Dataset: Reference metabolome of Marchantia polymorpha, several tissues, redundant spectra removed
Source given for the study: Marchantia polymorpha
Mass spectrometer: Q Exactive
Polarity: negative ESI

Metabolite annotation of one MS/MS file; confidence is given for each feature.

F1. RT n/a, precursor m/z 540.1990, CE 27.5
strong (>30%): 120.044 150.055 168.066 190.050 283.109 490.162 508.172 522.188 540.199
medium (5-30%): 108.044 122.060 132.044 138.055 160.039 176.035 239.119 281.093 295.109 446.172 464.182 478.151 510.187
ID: Formula only (level 4): C26H26F3N7O3, [M-H]-.
Peaks: 540.199 C26H25F3N7O3- precursor | 522.188 C26H23F3N7O2- loss of H2O | 510.187 C25H23F3N7O2- loss of CH2O | 508.172 C25H21F3N7O2- loss of CH4O | 490.162 C25H19F3N7O- loss of CH6O2 | 478.151 C25H19F3N5O2- loss of CH6N2O | 464.182 C24H21F3N7- loss of C2H4O3 | 446.172 C23H23F3N3O3- loss of C3H2N4 | 283.109 C16H15N2O3- | 281.093 C16H13N2O3- | 138.055 C5H7F3N- | 122.060 C5H6N4-• | 120.044 C5H4N4-• | 108.044 C4H4N4-•

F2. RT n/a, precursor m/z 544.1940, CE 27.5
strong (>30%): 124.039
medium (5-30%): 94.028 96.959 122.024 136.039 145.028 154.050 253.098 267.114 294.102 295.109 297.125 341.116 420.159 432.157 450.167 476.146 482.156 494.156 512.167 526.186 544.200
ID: Ion C25H25F3N7O4-; neutral C25H26F3N7O4, RDBE 15; structure open.
Peaks: 544.200 C25H25F3N7O4- precursor | 512.167 C24H21F3N7O3- loss of CH4O | 494.156 C24H19F3N7O2- loss of CH6O2 | 482.156 C23H19F3N7O2- loss of C2H6O2 | 476.146 C24H17F3N7O- loss of CH8O3 | 297.125 C17H17N2O3- | 295.109 C17H15N2O3- | 267.114 C16H15N2O2- | 136.039 C5H4N4O-•

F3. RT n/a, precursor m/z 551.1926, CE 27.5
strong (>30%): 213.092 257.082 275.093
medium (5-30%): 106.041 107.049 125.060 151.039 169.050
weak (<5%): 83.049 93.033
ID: Ion formula C30H31O10-; adduct and structure open.
Peaks: 275.093 C15H15O5- | 257.082 C15H13O4-
